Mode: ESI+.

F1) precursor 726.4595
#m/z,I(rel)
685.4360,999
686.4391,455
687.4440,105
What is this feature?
Not annotated. Eluted at 709 s.

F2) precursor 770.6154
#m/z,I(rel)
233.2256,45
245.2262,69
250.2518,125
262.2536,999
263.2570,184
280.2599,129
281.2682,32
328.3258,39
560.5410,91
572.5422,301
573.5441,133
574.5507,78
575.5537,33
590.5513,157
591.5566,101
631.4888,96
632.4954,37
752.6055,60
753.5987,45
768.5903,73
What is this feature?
[M+H]+ of HexCer 38:2;O3, C44H83NO9. Estimated probability 0.99. Eluted at 666 s.
Peak assignments: 752.6055 = C44H82NO8+; 590.5513 = C38H72NO3+; 572.5422 = C38H70NO2+; 560.5410 = C37H70NO2+; 262.2536 = C18H32N+; 250.2518 = C17H32N+; 245.2262 = C18H29+; 233.2256 = C17H29+

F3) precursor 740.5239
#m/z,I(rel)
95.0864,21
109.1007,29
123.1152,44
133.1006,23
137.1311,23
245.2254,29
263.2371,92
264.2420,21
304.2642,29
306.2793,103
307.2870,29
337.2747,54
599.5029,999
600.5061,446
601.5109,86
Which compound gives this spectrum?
PE 36:4, C41H74NO8P, [M+H]+; phosphatidylethanolamine by its class-specific fragments. Eluted at 787 s.
Peak assignments: 599.5029 = C39H67O4+; 337.2747 = C21H37O3+; 306.2793 = C20H36NO+; 263.2371 = C18H31O+

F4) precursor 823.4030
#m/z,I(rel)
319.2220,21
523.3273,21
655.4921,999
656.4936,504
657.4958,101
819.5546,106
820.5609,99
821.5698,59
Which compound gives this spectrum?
Not annotated. Eluted at 625 s.

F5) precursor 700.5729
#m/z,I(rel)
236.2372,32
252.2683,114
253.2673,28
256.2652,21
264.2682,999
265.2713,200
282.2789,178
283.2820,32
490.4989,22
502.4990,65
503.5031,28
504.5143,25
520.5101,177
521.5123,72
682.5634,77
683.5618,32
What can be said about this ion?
Fragments are those of a hexosylceramide. Mass fits HexCer 18:1;O2/16:0, C40H77NO8, as [M+H]+. Eluted at 627 s.
Peak assignments: 682.5634 = C40H76NO7+; 520.5101 = C34H66NO2+; 502.4990 = C34H64NO+; 282.2789 = C18H36NO+; 264.2682 = C18H34N+; 252.2683 = C17H34N+

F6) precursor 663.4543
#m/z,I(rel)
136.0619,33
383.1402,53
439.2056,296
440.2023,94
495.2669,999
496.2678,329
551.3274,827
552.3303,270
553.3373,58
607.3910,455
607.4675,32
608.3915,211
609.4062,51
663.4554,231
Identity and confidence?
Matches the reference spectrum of Tris(2,4-di-tert-butylphenyl)phosphate. Formula C42H63O4P, ion [M+H]+, structure CC(C)(C)c1ccc(OP(=O)(Oc2ccc(C(C)(C)C)cc2C(C)(C)C)Oc2ccc(C(C)(C)C)cc2C(C)(C)C)c(C(C)(C)C)c1. Compound class: Organic acids and derivatives / Organic phosphoric acids and derivatives. Eluted at 707 s.
Peak assignments: 663.4554 = precursor; 607.3910 = C38H56O4P+; 551.3274 = C34H48O4P+; 495.2669 = C30H40O4P+; 439.2056 = C26H32O4P+; 383.1402 = C22H24O4P+

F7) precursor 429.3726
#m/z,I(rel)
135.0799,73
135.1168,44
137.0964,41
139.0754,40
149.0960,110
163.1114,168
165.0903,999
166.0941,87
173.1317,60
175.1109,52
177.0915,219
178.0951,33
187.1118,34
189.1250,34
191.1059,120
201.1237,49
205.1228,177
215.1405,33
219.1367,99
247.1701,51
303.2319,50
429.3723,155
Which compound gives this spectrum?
Composition C29H49O2+; not identified further. Estimated probability 0.96. Eluted at 640 s.
Peak assignments: 429.3723 = precursor; 303.2319 = C20H31O2+; 247.1701 = C16H23O2+; 219.1367 = C14H19O2+; 205.1228 = C13H17O2+; 191.1059 = C12H15O2+; 177.0915 = C11H13O2+; 175.1109 = C12H15O+; 173.1317 = C13H17+; 165.0903 = C10H13O2+; 163.1114 = C11H15O+; 149.0960 = C10H13O+; 139.0754 = C8H11O2+; 137.0964 = C9H13O+; 135.1168 = C10H15+; 135.0799 = C9H11O+

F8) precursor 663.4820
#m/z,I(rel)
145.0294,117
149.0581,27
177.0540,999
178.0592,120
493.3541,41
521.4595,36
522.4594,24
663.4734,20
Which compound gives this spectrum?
Likely formula C39H66O8 ([M+H]+, ion C39H67O8+). Class: Cinnamic acids and derivatives. Estimated probability 0.99. Eluted at 622 s.
Peak assignments: 493.3541 = C29H49O6+; 177.0540 = C10H9O3+
Structure candidates for C39H66O8 [M+H]+, most likely first: 46% COc1cc(C=CC(=O)OCCCCCCCCCCCCCCCCCCCCCCCCCC(=O)OCC(O)CO)ccc1O; 54% not listed

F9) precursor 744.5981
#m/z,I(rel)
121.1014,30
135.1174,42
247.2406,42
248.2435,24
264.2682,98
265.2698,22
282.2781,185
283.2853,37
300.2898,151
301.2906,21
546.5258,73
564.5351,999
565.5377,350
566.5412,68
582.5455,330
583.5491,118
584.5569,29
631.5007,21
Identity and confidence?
[M+H]+ of HexCer 36:1;O3, C42H81NO9. Estimated probability 0.98. Eluted at 643 s.
Peak assignments: 582.5455 = C36H72NO4+; 564.5351 = C36H70NO3+; 546.5258 = C36H68NO2+; 300.2898 = C18H38NO2+; 282.2781 = C18H36NO+; 264.2682 = C18H34N+; 135.1174 = C10H15+

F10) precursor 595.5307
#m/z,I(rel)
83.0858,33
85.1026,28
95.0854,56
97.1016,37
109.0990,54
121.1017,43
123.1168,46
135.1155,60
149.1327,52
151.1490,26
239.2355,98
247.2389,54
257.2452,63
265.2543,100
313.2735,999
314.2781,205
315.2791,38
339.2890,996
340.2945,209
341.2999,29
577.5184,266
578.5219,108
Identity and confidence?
Best ion formula, uncertain: C37H71O5+. Eluted at 661 s.
Peak assignments: 577.5184 = C37H69O4+; 339.2890 = C21H39O3+; 313.2735 = C19H37O3+; 149.1327 = C11H17+; 123.1168 = C9H15+; 121.1017 = C9H13+; 95.0854 = C7H11+

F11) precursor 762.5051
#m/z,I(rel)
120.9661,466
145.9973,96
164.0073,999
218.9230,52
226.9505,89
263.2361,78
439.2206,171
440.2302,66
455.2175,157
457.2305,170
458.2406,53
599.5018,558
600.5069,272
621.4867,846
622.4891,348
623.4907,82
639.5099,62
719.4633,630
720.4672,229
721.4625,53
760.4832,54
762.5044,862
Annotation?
Likely formula C41H74NO8P ([M+Na]+, ion C41H74NNaO8P+). Class: Glycerophospholipids. Estimated probability 0.94. Eluted at 787 s.
Peak assignments: 762.5044 = precursor; 719.4633 = C39H69NaO8P+; 457.2305 = C21H39NaO7P+; 439.2206 = C21H37NaO6P+; 263.2361 = C18H31O+; 164.0073 = C2H8NNaO4P+; 145.9973 = C2H6NNaO3P+

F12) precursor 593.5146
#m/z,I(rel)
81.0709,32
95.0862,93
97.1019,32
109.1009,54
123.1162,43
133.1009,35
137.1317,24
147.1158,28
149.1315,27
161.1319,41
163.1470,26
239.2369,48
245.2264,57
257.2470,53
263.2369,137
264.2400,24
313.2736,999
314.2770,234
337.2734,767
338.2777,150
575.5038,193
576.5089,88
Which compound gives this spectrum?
Likely formula C37H68O5 ([M+H]+, ion C37H69O5+). Class: Glycerolipids. Estimated probability 1.00. Eluted at 636 s.
Peak assignments: 575.5038 = C37H67O4+; 337.2734 = C21H37O3+; 313.2736 = C19H37O3+; 263.2369 = C18H31O+; 257.2470 = C16H33O2+; 245.2264 = C18H29+; 239.2369 = C16H31O+; 161.1319 = C12H17+; 123.1162 = C9H15+; 109.1009 = C8H13+; 95.0862 = C7H11+

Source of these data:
Source given for the study: food metagenome
Instrument: maXis
Method: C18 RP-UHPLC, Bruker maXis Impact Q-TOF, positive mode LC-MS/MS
Extract: ethanol
Material: food and beverage
Project: Global Foodomics dataset 3500
Repository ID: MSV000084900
